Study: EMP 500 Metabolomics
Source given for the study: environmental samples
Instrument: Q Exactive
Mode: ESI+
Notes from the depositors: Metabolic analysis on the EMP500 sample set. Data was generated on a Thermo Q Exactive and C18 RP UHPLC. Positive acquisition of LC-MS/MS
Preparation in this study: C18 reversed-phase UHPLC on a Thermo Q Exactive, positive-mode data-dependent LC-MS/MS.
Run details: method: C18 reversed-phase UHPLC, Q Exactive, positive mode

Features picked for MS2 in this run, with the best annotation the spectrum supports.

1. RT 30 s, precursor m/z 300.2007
70.065: 54
87.044: 44 = C4H7O2+
89.060: 999 = C4H9O2+ (*CCOCCO)
116.070: 41
133.086: 514 = C6H13O3+ (*CCOCCOCCO)
157.097: 21
177.112: 156
195.123: 21
237.120: 21
283.175: 474 = C12H27O7+
284.178: 22
Annotation?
[M+NH4]+ of C12H26O7: Hexaethylene glycol, OCCOCCOCCOCCOCCOCCO. Class: Organooxygen compounds.
Structure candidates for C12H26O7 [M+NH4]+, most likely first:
  Hexaethylene glycol, OCCOCCOCCOCCOCCOCCO: 0.94
  other: 0.06

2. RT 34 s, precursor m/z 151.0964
57.034: 26
59.050: 999 = C3H7O+
73.029: 27
82.014: 49
86.993: 46
88.005: 54
88.024: 73
89.060: 518 = C4H9O2+
97.010: 45
100.024: 196
105.003: 116
110.009: 28
117.091: 60
118.035: 80
123.014: 50
128.019: 447
129.020: 66
146.030: 81
Which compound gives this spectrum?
C6H15O4+; most likely C6H14O4 as [M+H]+. No structure assigned. Class: Organooxygen compounds.
Structure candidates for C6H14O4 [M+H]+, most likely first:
  Triethylene glycol, OCCOCCOCCO: 0.52
  other: 0.48

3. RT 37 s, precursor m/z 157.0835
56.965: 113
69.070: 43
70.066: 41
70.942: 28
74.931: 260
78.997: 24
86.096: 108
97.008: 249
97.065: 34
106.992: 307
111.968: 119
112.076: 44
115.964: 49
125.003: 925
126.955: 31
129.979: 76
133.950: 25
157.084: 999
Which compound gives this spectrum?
No annotation.

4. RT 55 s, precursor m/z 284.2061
73.029: 212 = C3H5O2+
80.948: 27
87.044: 26
89.060: 999 = C4H9O2+
133.086: 574 = C6H13O3+
134.090: 36
151.096: 21
153.177: 22
177.112: 93
239.149: 701 = C10H23O6+
242.982: 23
267.144: 28
Best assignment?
C12H30NO6+; most likely C12H26O6 as [M+NH4]+. No structure assigned. Class: Organooxygen compounds.
Structure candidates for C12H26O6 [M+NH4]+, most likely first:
  3,6,9,12,15-Pentaoxaheptadecan-1-ol, CCOCCOCCOCCOCCOCCO: 0.54
  other: 0.46

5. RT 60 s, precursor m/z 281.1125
82.945: 39
87.044: 148
88.039: 303 = C3H6NO2+
91.054: 41 = C7H7+ benzyl/tropylium
120.081: 999 = C8H10N+ phenylalanine immonium
166.086: 843 = C9H12NO2+ (*NC(Cc1ccccc1)C(=O)O)
167.090: 36
172.076: 44 = C11H10NO+
175.087: 269 = C10H11N2O+
190.086: 45 = C11H12NO2+
200.071: 359 = C12H10NO2+
216.952: 40
217.097: 80 = C12H13N2O2+
221.092: 156 = C11H13N2O3+ (*C(N)C(=O)NC(Cc1ccccc1)C(=O)O)
235.108: 276 = C12H15N2O3+
246.075: 165 = C13H12NO4+
263.103: 48 = C13H15N2O4+
281.111: 49 = C13H17N2O5+ precursor
Best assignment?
Neutral formula C13H16N2O5 ([M+H]+); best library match Asp-Phe, SMILES NC(CC(=O)O)C(=O)NC(Cc1ccccc1)C(=O)O. Class: Organic acids and derivatives / Carboxylic acids and derivatives.

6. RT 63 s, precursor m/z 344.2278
70.065: 124
72.081: 53
89.060: 999 = C4H9O2+ (*CCOCCO)
133.086: 682 = C6H13O3+ (*CCOCCOCCO)
177.112: 177 = C8H17O4+ (*CCOCCOCCOCCO)
245.114: 100
327.201: 355 = C14H31O8+
Which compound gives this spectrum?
[M+NH4]+ of C14H30O8: heptaethylene glycol, OCCOCCOCCOCCOCCOCCOCCO. Class: Organooxygen compounds.
Structure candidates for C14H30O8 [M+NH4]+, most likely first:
  heptaethylene glycol, OCCOCCOCCOCCOCCOCCOCCO: 0.95
  other: 0.05

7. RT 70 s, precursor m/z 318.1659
72.081: 231 = C4H10N+
86.096: 616 = C5H12N+
88.039: 36
132.102: 284 = C6H14NO2+
134.081: 122 = C5H12NO3+
141.066: 32
141.102: 48 = C7H13N2O+
143.118: 41 = C7H15N2O+
156.102: 43 = C8H14NO2+
157.134: 46 = C8H17N2O+
159.076: 109 = C6H11N2O3+
183.112: 95 = C9H15N2O2+
184.096: 32
187.108: 97 = C8H15N2O3+
201.123: 999 = C9H17N2O3+
202.127: 33
203.139: 47 = C9H19N2O3+
229.118: 155 = C10H17N2O4+
What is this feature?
C13H24N3O6+; most likely C13H23N3O6 as [M+H]+. No structure assigned. Class: Polypeptides.
Structure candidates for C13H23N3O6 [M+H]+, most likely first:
  Asp-Leu-Ala, CC(C)CC(NC(=O)C(N)CC(=O)O)C(=O)NC(C)C(=O)O: 0.12
  Asp-Ile-Ala, CCC(C)C(NC(=O)C(N)CC(=O)O)C(=O)NC(C)C(=O)O: 0.07
  other: 0.81

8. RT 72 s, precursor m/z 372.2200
70.065: 325
72.081: 40
73.029: 471 = C3H5O2+
86.097: 51
89.060: 999 = C4H9O2+
103.946: 28
129.103: 36
133.086: 647 = C6H13O3+
177.112: 202 = C8H17O4+
185.093: 37
203.102: 347
327.202: 202 = C14H31O8+
355.194: 38
What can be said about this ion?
The ion is C15H34NO9+. Class: Carboxylic acids and derivatives.

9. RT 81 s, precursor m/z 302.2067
70.066: 22
72.081: 886 = C4H10N+
84.960: 62
86.097: 999 = C5H12N+
89.060: 51
104.071: 25
171.149: 432 = C9H19N2O+
185.165: 430 = C10H21N2O+
189.123: 131 = C8H17N2O3+
199.144: 194 = C10H19N2O2+
199.180: 158 = C11H23N2O+
203.139: 61 = C9H19N2O3+
213.160: 185 = C11H21N2O2+
227.176: 68 = C12H23N2O2+
256.883: 65
What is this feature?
The ion is C14H28N3O4+.

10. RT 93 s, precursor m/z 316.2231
70.065: 149 = C4H8N+
72.081: 484 = C4H10N+
86.096: 999 = C5H12N+
116.071: 545 = C5H10NO2+
146.118: 48 = C7H16NO2+
149.060: 108 = C9H9O2+
150.063: 23
171.149: 383 = C9H19N2O+
172.072: 48 = C6H10N3O3+
173.129: 346 = C8H17N2O2+
199.144: 179 = C10H19N2O2+
199.180: 451 = C11H23N2O+
200.184: 29
201.123: 65 = C9H17N2O3+
203.140: 50 = C9H19N2O3+
227.176: 115 = C12H23N2O2+
240.135: 51
245.081: 57
Which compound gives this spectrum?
C15H30N3O4+; most likely C15H29N3O4 as [M+H]+. No structure assigned.

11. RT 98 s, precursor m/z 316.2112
62.060: 58 = C2H8NO+
70.065: 22
81.070: 54 = C6H9+
84.081: 25
86.096: 45 = C5H12N+
102.091: 999 = C5H12NO+
103.095: 26
115.039: 37
116.071: 23
123.117: 227 = C9H15+
128.107: 31
149.059: 20
184.170: 23
316.211: 509 = C16H30NO5+ precursor
Annotation?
C16H30NO5+; most likely C16H29NO5 as [M+H]+. No structure assigned. Class: Fatty Acyls.
Structure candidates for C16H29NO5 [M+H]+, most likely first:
  COC(=O)CCC(=O)OCCN1C(C)(C)CC(O)CC1(C)C: 0.11
  CC1(C)CC(OC(=O)CCCC(=O)O)CC(C)(C)N1CCO (in silico): 0.03
  COC(=O)CCC(=O)OC1CC(C)(C)N(CCO)C(C)(C)C1 (in silico): 0.03
  other: 0.83

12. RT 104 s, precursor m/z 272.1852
58.066: 932 = C3H8N+
81.070: 136 = C6H9+
84.081: 50 = C5H10N+
84.960: 115
99.044: 40 = C5H7O2+
114.091: 200 = C6H12NO+
123.117: 266 = C9H15+
140.144: 114 = C9H18N+
145.050: 38 = C6H9O4+
171.126: 180
192.911: 142
202.108: 109 = C9H16NO4+
210.922: 56
220.905: 42
227.059: 46
248.901: 146
266.911: 49
272.185: 999 = C14H26NO4+ precursor
What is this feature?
C14H26NO4+; most likely C14H25NO4 as [M+H]+. No structure assigned.
Structure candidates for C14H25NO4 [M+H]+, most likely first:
  COC(=O)CCC(=O)OC1CC(C)(C)NC(C)(C)C1: 0.30
  CC1(C)CC(OC(=O)CCCC(=O)O)CC(C)(C)N1: 0.28
  CC(CC(=O)OC1CC(C)(C)NC(C)(C)C1)C(=O)O: 0.04
  other: 0.38

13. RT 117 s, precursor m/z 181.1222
57.070: 254 = C4H9+
79.054: 28
81.034: 25
81.070: 23
83.049: 323 = C5H7O+
93.070: 23
95.049: 102 = C6H7O+
97.065: 155 = C6H9O+
107.085: 28
111.968: 29
121.101: 59 = C9H13+
125.060: 999 = C7H9O2+
126.063: 40
135.117: 26
145.101: 67 = C11H13+
163.112: 825 = C11H15O+
164.115: 58
181.122: 406 = C11H17O2+ precursor
Identity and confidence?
The ion is C11H17O2+.

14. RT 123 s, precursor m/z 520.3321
70.065: 26
72.081: 47
87.044: 83 = C4H7O2+
89.060: 999 = C4H9O2+ (*CCOCCO)
107.071: 25
131.070: 29 = C6H11O3+
133.086: 652 = C6H13O3+ (*CCOCCOCCO)
177.112: 198 = C8H17O4+ (*CCOCCOCCOCCO)
185.092: 21
221.138: 32 = C10H21O5+ (*CCOCCOCCOCCOCCO)
271.034: 60
273.032: 42
283.175: 21
503.305: 78 = C22H47O12+
Best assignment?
C22H46O12, seen as [M+NH4]+. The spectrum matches undecaethylene glycol, OCCOCCOCCOCCOCCOCCOCCOCCOCCOCCOCCO (MSI level 2). Compound class: Organic oxygen compounds > Organooxygen compounds.

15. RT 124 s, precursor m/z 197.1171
73.028: 40
91.054: 35 = C7H7+
93.070: 92 = C7H9+
95.049: 40 = C6H7O+
105.070: 49 = C8H9+
107.085: 363 = C8H11+
109.101: 28 = C8H13+
119.085: 39 = C9H11+
121.065: 46 = C8H9O+
133.101: 338 = C10H13+
135.117: 562 = C10H15+
137.060: 33 = C8H9O2+
137.096: 38 = C9H13O+
151.112: 53 = C10H15O+
161.096: 320 = C11H13O+
179.107: 999 = C11H15O2+
180.110: 46
197.117: 860 = C11H17O3+ precursor
Best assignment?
[M+H]+, C11H16O3, CC1(C)CC(O)CC2(C)OC(=O)C=C12, Loliolide [level 2]. (Organoheterocyclic compounds > Benzofurans)

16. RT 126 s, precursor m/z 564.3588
73.065: 22 = C4H9O+
87.044: 117 = C4H7O2+
89.060: 999 = C4H9O2+ (*CCOCCO)
90.063: 21
131.070: 42 = C6H11O3+
133.086: 622 = C6H13O3+ (*CCOCCOCCO)
177.112: 175 = C8H17O4+ (*CCOCCOCCOCCO)
221.137: 24 = C10H21O5+ (*CCOCCOCCOCCOCCO)
351.181: 37
385.013: 38
447.348: 20
547.332: 40 = C24H51O13+
What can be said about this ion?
C24H50O13, seen as [M+NH4]+. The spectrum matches dodecaethylene glycol, OCCOCCOCCOCCOCCOCCOCCOCCOCCOCCOCCOCCO (MSI level 2). Belongs to Organic oxygen compounds > Organooxygen compounds.

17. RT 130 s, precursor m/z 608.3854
70.066: 38
73.065: 24 = C4H9O+
87.044: 156 = C4H7O2+
89.060: 999 = C4H9O2+
131.070: 52
131.082: 44
133.086: 672 = C6H13O3+
145.061: 111
159.077: 44
177.112: 183 = C8H17O4+
234.108: 81
339.050: 57
Identity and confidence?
[M+NH4]+ of C26H54O14. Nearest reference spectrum HO-PEG13-OH, OCCOCCOCCOCCOCCOCCOCCOCCOCCOCCOCCOCCOCCO; the fit is partial, so an isomer is as likely.

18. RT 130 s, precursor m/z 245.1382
55.055: 190 = C4H7+
57.034: 125 = C3H5O+
67.055: 132 = C5H7+
69.034: 69 = C4H5O+
79.055: 66 = C6H7+
83.086: 201 = C6H11+
86.097: 70
93.071: 58 = C7H9+
97.101: 886 = C7H13+
107.085: 198 = C8H11+
109.101: 93 = C8H13+
125.096: 999 = C8H13O+
135.080: 95 = C9H11O+
153.091: 114 = C9H13O2+
171.101: 156 = C9H15O3+
189.112: 943 = C9H17O4+
227.128: 320 = C12H19O4+
245.138: 809 = C12H21O5+ precursor
Which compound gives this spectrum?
The ion is C12H21O5+.

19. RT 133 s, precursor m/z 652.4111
87.044: 179 = C4H7O2+
89.060: 999 = C4H9O2+
107.070: 24
131.071: 39 = C6H11O3+
133.086: 605 = C6H13O3+
177.113: 145 = C8H17O4+
189.087: 24
447.348: 22
Annotation?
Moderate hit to HO-PEG14-OH, OCCOCCOCCOCCOCCOCCOCCOCCOCCOCCOCCOCCOCCOCCO; C28H58O15 as [M+NH4]+. The formula is firmer than the structure.

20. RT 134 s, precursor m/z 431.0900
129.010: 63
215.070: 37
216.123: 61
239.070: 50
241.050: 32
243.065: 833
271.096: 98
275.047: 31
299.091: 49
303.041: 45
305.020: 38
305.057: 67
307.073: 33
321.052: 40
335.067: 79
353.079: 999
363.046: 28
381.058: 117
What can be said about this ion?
No annotation.

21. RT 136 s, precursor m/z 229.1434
57.034: 129 = C3H5O+
59.050: 38
67.055: 548 = C5H7+
71.049: 33
81.070: 63 = C6H9+
83.086: 44 = C6H11+
85.065: 25
91.054: 38
95.086: 65 = C7H11+
103.039: 56 = C4H7O3+
109.101: 999 = C8H13+
110.105: 32
111.080: 41 = C7H11O+
119.086: 74 = C9H11+
137.096: 59 = C9H13O+
155.106: 99 = C9H15O2+
173.117: 287 = C9H17O3+
229.143: 452 = C12H21O4+ precursor
Which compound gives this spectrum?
C12H21O4+; most likely C12H20O4 as [M+H]+. No structure assigned.

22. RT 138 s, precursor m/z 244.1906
69.070: 49 = C5H9+
75.044: 180 = C3H7O2+
82.945: 54
86.097: 67 = C5H12N+
99.044: 52 = C5H7O2+
105.070: 41 = C8H9+
109.065: 59 = C7H9O+
123.080: 52 = C8H11O+
130.123: 153 = C7H16NO+
169.085: 89
182.154: 82 = C11H20NO+
197.012: 59
198.185: 999 = C12H24NO+
199.189: 57
200.165: 161 = C11H22NO2+
209.117: 44
216.025: 45
244.190: 229 = C13H26NO3+ precursor
Annotation?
C13H26NO3+; most likely C13H25NO3 as [M+H]+. No structure assigned. Class: Carboxylic acids and derivatives.

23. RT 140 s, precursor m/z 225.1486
71.049: 181 = C4H7O+
84.960: 185
97.065: 450 = C6H9O+
99.044: 999 = C5H7O2+
107.086: 497 = C8H11+
109.065: 358 = C7H9O+
121.101: 261 = C9H13+
123.080: 363 = C8H11O+
123.117: 251 = C9H15+
125.096: 184 = C8H13O+
149.096: 302 = C10H13O+
161.970: 187
162.007: 335
165.127: 440 = C11H17O+
167.107: 446 = C10H15O2+
183.138: 790 = C11H19O2+
207.138: 291 = C13H19O2+
225.148: 200 = C13H21O3+ precursor
Which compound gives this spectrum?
C13H21O3+; most likely C13H20O3 as [M+H]+. No structure assigned.

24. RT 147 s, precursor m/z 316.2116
59.050: 220 = C3H7O+
86.060: 82 = C4H8NO+
93.070: 31
98.060: 325 = C5H8NO+
101.060: 999 = C5H9O2+
121.101: 43 = C9H13+
126.055: 141 = C6H8NO2+
149.060: 42 = C9H9O2+
149.096: 122 = C10H13O+
184.170: 290 = C11H22NO+
185.173: 64
198.185: 109 = C12H24NO+
206.155: 41 = C13H20NO+
224.165: 51 = C13H22NO2+
234.149: 47 = C14H20NO2+
252.159: 394 = C14H22NO3+
298.201: 149 = C16H28NO4+
316.211: 922 = C16H30NO5+ precursor
What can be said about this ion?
C16H30NO5+; most likely C16H29NO5 as [M+H]+. No structure assigned.

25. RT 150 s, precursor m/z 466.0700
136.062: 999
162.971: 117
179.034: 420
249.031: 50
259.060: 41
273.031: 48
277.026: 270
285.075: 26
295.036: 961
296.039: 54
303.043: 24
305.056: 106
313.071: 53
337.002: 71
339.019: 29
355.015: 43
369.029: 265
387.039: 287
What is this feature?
No annotation.

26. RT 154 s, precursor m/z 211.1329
67.055: 270 = C5H7+
79.054: 269 = C6H7+
81.034: 999 = C5H5O+
81.070: 248 = C6H9+
83.049: 349 = C5H7O+
83.086: 426 = C6H11+
88.952: 218
91.054: 425 = C7H7+
93.070: 207 = C7H9+
95.049: 497 = C6H7O+
105.070: 270 = C8H9+
119.086: 232 = C9H11+
133.101: 580 = C10H13+
157.101: 314 = C12H13+
175.112: 279 = C12H15O+
193.050: 250
193.122: 734 = C12H17O2+
211.132: 309 = C12H19O3+ precursor
Which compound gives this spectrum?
The ion is C12H19O3+.

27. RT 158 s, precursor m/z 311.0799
65.039: 13 = C5H5+
68.050: 25
92.049: 140 = C6H6N+
108.044: 288 = C6H6NO+
127.050: 20 = C5H7N2O2+
154.061: 27 = C6H8N3O2+
155.069: 38
156.011: 584 = C6H6NO2S+
156.077: 627 = C6H10N3O2+
157.015: 19
157.081: 16
173.058: 25
218.023: 101 = C6H8N3O4S+
230.079: 28
245.103: 169 = C12H13N4O2+
311.080: 999 = C12H15N4O4S+ precursor
What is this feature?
[M+H]+, C12H14N4O4S, COc1cc(NS(=O)(=O)c2ccc(N)cc2)nc(OC)n1, Sulfadimethoxine [level 2] Alternative with the same formula: Sulfadoxine (COc1ncnc(NS(=O)(=O)c2ccc(N)cc2)c1OC). (Benzenoids > Benzene and substituted derivatives)

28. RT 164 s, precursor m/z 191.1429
71.049: 436 = C4H7O+
85.065: 156 = C5H9O+
93.070: 117 = C7H9+
95.049: 88 = C6H7O+
97.065: 92 = C6H9O+
105.070: 161 = C8H9+
107.085: 400 = C8H11+
109.065: 654 = C7H9O+
109.101: 643 = C8H13+
121.101: 476 = C9H13+
123.080: 337 = C8H11O+
131.085: 341 = C10H11+
133.101: 234 = C10H13+
135.080: 609 = C9H11O+
147.117: 170 = C11H15+
149.132: 109 = C11H17+
173.132: 548 = C13H17+
191.143: 999 = C13H19O+ precursor
What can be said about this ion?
The ion is C13H19O+.

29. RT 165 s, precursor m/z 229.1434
55.055: 46 = C4H7+
57.034: 144 = C3H5O+
59.050: 61 = C3H7O+
67.055: 559 = C5H7+
81.070: 94 = C6H9+
83.086: 58 = C6H11+
91.054: 70 = C7H7+
95.085: 82 = C7H11+
103.039: 83 = C4H7O3+
109.101: 999 = C8H13+
111.081: 56 = C7H11O+
119.086: 124 = C9H11+
137.096: 66 = C9H13O+
155.107: 123 = C9H15O2+
163.076: 66 = C10H11O2+
173.117: 338 = C9H17O3+
199.096: 129 = C10H15O4+
229.143: 497 = C12H21O4+ precursor
What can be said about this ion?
C12H21O4+; most likely C12H20O4 as [M+H]+. No structure assigned.
